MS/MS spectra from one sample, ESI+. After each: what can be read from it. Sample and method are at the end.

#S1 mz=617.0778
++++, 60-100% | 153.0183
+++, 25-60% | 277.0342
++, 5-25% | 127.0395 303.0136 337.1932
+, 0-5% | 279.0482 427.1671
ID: The ion is C27H21O17+. Class: Tannins. tR 3.9 min.
Assigned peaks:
- 277.0342 = C13H9O7+
- 153.0183 = C7H5O4+
- 127.0395 = C6H7O3+

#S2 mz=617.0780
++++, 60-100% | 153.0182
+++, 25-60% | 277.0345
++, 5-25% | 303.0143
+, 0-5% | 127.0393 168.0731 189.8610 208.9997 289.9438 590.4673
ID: The ion is C27H21O17+. tR 4.0 min.
Assigned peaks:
- 277.0345 = C13H9O7+
- 153.0182 = C7H5O4+

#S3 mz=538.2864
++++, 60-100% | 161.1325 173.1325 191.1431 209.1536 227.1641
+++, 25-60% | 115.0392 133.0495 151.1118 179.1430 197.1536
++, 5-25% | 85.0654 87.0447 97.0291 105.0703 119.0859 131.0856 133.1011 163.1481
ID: Likely formula C24H40O12 ([M+NH4]+, ion C24H44NO12+). tR 4.1 min.
Assigned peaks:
- 227.1641 = C13H23O3+
- 209.1536 = C13H21O2+
- 197.1536 = C12H21O2+
- 191.1431 = C13H19O+
- 179.1430 = C12H19O+
- 173.1325 = C13H17+
- 163.1481 = C12H19+
- 161.1325 = C12H17+
- 151.1118 = C10H15O+
- 133.1011 = C10H13+
- 133.0495 = C5H9O4+
- 131.0856 = C10H11+
- 119.0859 = C9H11+
- 115.0392 = C5H7O3+
- 105.0703 = C8H9+
- 97.0291 = C5H5O2+
- 87.0447 = C4H7O2+
- 85.0654 = C5H9O+

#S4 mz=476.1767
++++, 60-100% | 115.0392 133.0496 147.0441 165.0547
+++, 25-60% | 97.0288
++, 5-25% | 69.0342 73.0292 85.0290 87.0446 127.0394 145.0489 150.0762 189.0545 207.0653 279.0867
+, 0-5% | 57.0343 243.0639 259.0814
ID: The ion is C20H30NO12+. tR 3.7 min.
Assigned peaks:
- 279.0867 = C14H15O6+
- 259.0814 = C11H15O7+
- 207.0653 = C11H11O4+
- 189.0545 = C11H9O3+
- 165.0547 = C9H9O3+
- 150.0762 = C5H12NO4+
- 147.0441 = C9H7O2+
- 145.0489 = C6H9O4+
- 133.0496 = C5H9O4+
- 127.0394 = C6H7O3+
- 115.0392 = C5H7O3+
- 97.0288 = C5H5O2+
- 87.0446 = C4H7O2+
- 85.0290 = C4H5O2+
- 73.0292 = C3H5O2+
- 69.0342 = C4H5O+
- 57.0343 = C3H5O+

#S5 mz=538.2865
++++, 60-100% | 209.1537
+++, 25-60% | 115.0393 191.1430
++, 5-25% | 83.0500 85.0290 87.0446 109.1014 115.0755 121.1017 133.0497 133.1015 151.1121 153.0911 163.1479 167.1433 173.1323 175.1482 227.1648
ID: Likely formula C24H40O12 ([M+NH4]+, ion C24H44NO12+). tR 3.8 min.
Assigned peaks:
- 227.1648 = C13H23O3+
- 209.1537 = C13H21O2+
- 191.1430 = C13H19O+
- 175.1482 = C13H19+
- 173.1323 = C13H17+
- 167.1433 = C11H19O+
- 163.1479 = C12H19+
- 153.0911 = C9H13O2+
- 151.1121 = C10H15O+
- 133.1015 = C10H13+
- 133.0497 = C5H9O4+
- 121.1017 = C9H13+
- 115.0755 = C6H11O2+
- 115.0393 = C5H7O3+
- 109.1014 = C8H13+
- 87.0446 = C4H7O2+
- 85.0290 = C4H5O2+
- 83.0500 = C5H7O+

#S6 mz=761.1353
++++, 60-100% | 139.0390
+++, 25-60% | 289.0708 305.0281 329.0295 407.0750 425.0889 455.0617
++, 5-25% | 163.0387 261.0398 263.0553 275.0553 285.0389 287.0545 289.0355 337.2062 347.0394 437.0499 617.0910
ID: Likely formula C37H28O18 ([M+H]+, ion C37H29O18+). Class: Flavonoids. tR 3.7 min.
Assigned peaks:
- 617.0910 = C31H21O14+
- 455.0617 = C22H15O11+
- 437.0499 = C22H13O10+
- 407.0750 = C22H15O8+
- 347.0394 = C16H11O9+
- 329.0295 = C16H9O8+
- 289.0708 = C15H13O6+
- 289.0355 = C14H9O7+
- 287.0545 = C15H11O6+
- 285.0389 = C15H9O6+
- 275.0553 = C14H11O6+
- 263.0553 = C13H11O6+
- 261.0398 = C13H9O6+
- 163.0387 = C9H7O3+
- 139.0390 = C7H7O3+
Structure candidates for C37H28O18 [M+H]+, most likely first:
- Samarangenin A, O=C1OC2Cc3c(O)cc(O)c(c3OC2c2cc(O)c(O)c(O)c2)C2c3c(O)cc(O)cc3OC(c3cc(O)c(O)c(O)c3Oc3cc1cc(O)c3O)C2O: 34%
- other: 66%

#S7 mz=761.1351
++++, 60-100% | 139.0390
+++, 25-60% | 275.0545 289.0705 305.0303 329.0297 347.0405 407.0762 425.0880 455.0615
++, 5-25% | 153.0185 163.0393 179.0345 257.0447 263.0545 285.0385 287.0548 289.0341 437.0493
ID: Likely formula C37H28O18 ([M+H]+, ion C37H29O18+). tR 3.8 min.
Assigned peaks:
- 455.0615 = C22H15O11+
- 437.0493 = C22H13O10+
- 425.0880 = C22H17O9+
- 407.0762 = C22H15O8+
- 347.0405 = C16H11O9+
- 329.0297 = C16H9O8+
- 305.0303 = C14H9O8+
- 289.0705 = C15H13O6+
- 289.0341 = C14H9O7+
- 287.0548 = C15H11O6+
- 275.0545 = C14H11O6+
- 263.0545 = C13H11O6+
- 257.0447 = C14H9O5+
- 179.0345 = C9H7O4+
- 163.0393 = C9H7O3+
- 153.0185 = C7H5O4+
- 139.0390 = C7H7O3+
Structure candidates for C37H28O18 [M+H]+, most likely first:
- Samarangenin A, O=C1OC2Cc3c(O)cc(O)c(c3OC2c2cc(O)c(O)c(O)c2)C2c3c(O)cc(O)cc3OC(c3cc(O)c(O)c(O)c3Oc3cc1cc(O)c3O)C2O: 34%
- other: 66%

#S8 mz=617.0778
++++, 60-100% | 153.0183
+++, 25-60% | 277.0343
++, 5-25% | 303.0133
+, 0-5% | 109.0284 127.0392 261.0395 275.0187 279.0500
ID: The ion is C27H21O17+. tR 4.0 min.
Assigned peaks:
- 277.0343 = C13H9O7+
- 153.0183 = C7H5O4+
- 127.0392 = C6H7O3+

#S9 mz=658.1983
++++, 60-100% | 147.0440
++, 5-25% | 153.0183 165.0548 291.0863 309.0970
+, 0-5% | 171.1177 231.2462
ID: Likely formula C28H32O17 ([M+NH4]+, ion C28H36NO17+). tR 4.1 min.
Assigned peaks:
- 309.0970 = C15H17O7+
- 291.0863 = C15H15O6+
- 171.1177 = C13H15+
- 165.0548 = C9H9O3+
- 153.0183 = C7H5O4+
- 147.0440 = C9H7O2+

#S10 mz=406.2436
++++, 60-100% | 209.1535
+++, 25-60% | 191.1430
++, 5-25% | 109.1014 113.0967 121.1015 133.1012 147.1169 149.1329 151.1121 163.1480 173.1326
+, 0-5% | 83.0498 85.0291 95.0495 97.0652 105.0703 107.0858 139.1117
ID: Likely formula C19H32O8 ([M+NH4]+, ion C19H36NO8+). tR 4.0 min.
Assigned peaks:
- 209.1535 = C13H21O2+
- 191.1430 = C13H19O+
- 173.1326 = C13H17+
- 163.1480 = C12H19+
- 151.1121 = C10H15O+
- 149.1329 = C11H17+
- 147.1169 = C11H15+
- 139.1117 = C9H15O+
- 133.1012 = C10H13+
- 121.1015 = C9H13+
- 113.0967 = C7H13O+
- 109.1014 = C8H13+
- 107.0858 = C8H11+
- 105.0703 = C8H9+
- 97.0652 = C6H9O+
- 95.0495 = C6H7O+

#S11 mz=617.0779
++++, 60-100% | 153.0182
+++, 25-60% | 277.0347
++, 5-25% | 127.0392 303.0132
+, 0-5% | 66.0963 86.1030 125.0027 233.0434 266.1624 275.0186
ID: The ion is C27H21O17+. Class: Tannins. tR 3.9 min.
Assigned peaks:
- 277.0347 = C13H9O7+
- 153.0182 = C7H5O4+
- 127.0392 = C6H7O3+

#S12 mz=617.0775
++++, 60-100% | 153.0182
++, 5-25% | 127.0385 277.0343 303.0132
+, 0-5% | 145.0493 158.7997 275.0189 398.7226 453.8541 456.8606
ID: The ion is C27H21O17+. tR 4.1 min.
Assigned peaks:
- 277.0343 = C13H9O7+
- 153.0182 = C7H5O4+
- 127.0385 = C6H7O3+

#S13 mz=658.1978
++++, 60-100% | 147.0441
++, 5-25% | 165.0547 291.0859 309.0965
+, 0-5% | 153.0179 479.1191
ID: Likely formula C28H32O17 ([M+NH4]+, ion C28H36NO17+). tR 4.0 min.
Assigned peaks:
- 309.0965 = C15H17O7+
- 291.0859 = C15H15O6+
- 165.0547 = C9H9O3+
- 147.0441 = C9H7O2+

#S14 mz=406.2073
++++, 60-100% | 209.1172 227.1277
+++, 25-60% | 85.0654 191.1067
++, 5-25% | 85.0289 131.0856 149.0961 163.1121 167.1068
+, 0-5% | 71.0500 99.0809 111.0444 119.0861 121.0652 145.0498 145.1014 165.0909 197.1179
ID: C18H28O9, seen as [M+NH4]+. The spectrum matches 12:4+3O fatty acyl hexoside, O=C(O)CC1CCC(=O)C1CC=CCCOC1OC(CO)C(O)C(O)C1O (MSI level 2). A positional isomer or stereoisomer could give the same spectrum. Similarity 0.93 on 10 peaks. tR 3.9 min.
Assigned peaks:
- 227.1277 = C12H19O4+
- 209.1172 = C12H17O3+
- 197.1179 = C11H17O3+
- 191.1067 = C12H15O2+
- 167.1068 = C10H15O2+
- 165.0909 = C10H13O2+
- 163.1121 = C11H15O+
- 149.0961 = C10H13O+
- 145.1014 = C11H13+
- 145.0498 = C6H9O4+
- 131.0856 = C10H11+
- 111.0444 = C6H7O2+
- 99.0809 = C6H11O+
- 85.0654 = C5H9O+
- 85.0289 = C4H5O2+
- 71.0500 = C4H7O+

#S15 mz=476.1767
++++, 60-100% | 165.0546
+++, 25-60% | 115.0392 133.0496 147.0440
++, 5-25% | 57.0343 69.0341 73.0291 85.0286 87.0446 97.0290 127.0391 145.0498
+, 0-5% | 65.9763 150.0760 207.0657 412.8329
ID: Likely formula C20H26O12 ([M+NH4]+, ion C20H30NO12+). tR 3.7 min.
Assigned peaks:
- 207.0657 = C11H11O4+
- 165.0546 = C9H9O3+
- 150.0760 = C5H12NO4+
- 147.0440 = C9H7O2+
- 145.0498 = C6H9O4+
- 133.0496 = C5H9O4+
- 127.0391 = C6H7O3+
- 115.0392 = C5H7O3+
- 97.0290 = C5H5O2+
- 87.0446 = C4H7O2+
- 85.0286 = C4H5O2+
- 73.0291 = C3H5O2+
- 69.0341 = C4H5O+
- 57.0343 = C3H5O+
Structure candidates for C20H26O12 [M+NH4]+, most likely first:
- p-Coumaric acid 4-[apiosyl-(1->2)-glucoside], O=C(O)C=Cc1ccc(OC2OC(CO)C(O)C(O)C2OC2OCC(O)(CO)C2O)cc1: 12%
- O=C(O)C=Cc1ccc(OC2OC(COC3OCC(O)(CO)C3O)C(O)C(O)C2O)cc1 (in silico): 6%
- O=C(C=Cc1ccc(O)cc1)OC1OC(COC2OCC(O)(CO)C2O)C(O)C(O)C1O (in silico): 3%
- O=C(O)C=Cc1ccccc1OC1OC(COC2OCC(O)(CO)C2O)C(O)C(O)C1O (in silico): 3%
- other: 76%

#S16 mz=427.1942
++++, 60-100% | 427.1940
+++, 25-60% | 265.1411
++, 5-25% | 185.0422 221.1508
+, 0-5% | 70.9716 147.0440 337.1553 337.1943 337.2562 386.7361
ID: Likely formula C19H32O9 ([M+Na]+, ion C19H32NaO9+). tR 4.0 min.
Assigned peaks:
- 427.1940 = C19H32NaO9+ precursor
- 265.1411 = C13H22NaO4+
- 221.1508 = C12H22NaO2+
- 185.0422 = C6H10NaO5+
- 147.0440 = C9H7O2+

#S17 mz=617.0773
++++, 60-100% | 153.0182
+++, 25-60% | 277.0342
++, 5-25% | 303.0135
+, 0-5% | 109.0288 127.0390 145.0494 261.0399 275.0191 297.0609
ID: The ion is C27H21O17+. tR 4.0 min.
Assigned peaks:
- 277.0342 = C13H9O7+
- 153.0182 = C7H5O4+
- 127.0390 = C6H7O3+

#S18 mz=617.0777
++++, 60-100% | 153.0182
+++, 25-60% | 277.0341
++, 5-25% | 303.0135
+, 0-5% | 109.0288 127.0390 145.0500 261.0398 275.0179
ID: The ion is C27H21O17+. Class: Tannins. tR 4.0 min.
Assigned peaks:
- 277.0341 = C13H9O7+
- 153.0182 = C7H5O4+

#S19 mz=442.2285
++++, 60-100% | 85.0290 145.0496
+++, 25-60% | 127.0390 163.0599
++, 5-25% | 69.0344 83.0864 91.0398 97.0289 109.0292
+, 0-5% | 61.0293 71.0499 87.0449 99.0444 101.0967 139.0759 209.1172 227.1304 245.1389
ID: Likely formula C18H32O11 ([M+NH4]+, ion C18H36NO11+). Class: Fatty Acyls. tR 3.9 min.
Assigned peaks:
- 209.1172 = C12H17O3+
- 163.0599 = C6H11O5+
- 145.0496 = C6H9O4+
- 139.0759 = C8H11O2+
- 127.0390 = C6H7O3+
- 109.0292 = C6H5O2+
- 97.0289 = C5H5O2+
- 91.0398 = C3H7O3+
- 85.0290 = C4H5O2+
- 83.0864 = C6H11+
- 69.0344 = C4H5O+

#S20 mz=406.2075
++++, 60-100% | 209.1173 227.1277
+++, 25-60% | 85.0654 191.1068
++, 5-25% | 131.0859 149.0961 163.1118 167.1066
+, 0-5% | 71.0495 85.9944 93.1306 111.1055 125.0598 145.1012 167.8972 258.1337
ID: 12:4+3O fatty acyl hexoside, C18H28O9, [M+NH4]+, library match (level 2). SMILES C(O)C1OC(OCCC=CCC2C(=O)CCC2CC(=O)O)C(O)C(O)C1O A positional isomer or stereoisomer could give the same spectrum. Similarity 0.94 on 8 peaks. tR 3.8 min.
Assigned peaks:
- 227.1277 = C12H19O4+
- 209.1173 = C12H17O3+
- 191.1068 = C12H15O2+
- 167.1066 = C10H15O2+
- 163.1118 = C11H15O+
- 149.0961 = C10H13O+
- 145.1012 = C11H13+
- 131.0859 = C10H11+
- 85.0654 = C5H9O+
- 71.0495 = C4H7O+

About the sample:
Organism: Sarcococca ruscifolia
Mass spectrometer: Orbitrap Fusion
Setting: botanical garden, adult live plants
Material: leaf
Title: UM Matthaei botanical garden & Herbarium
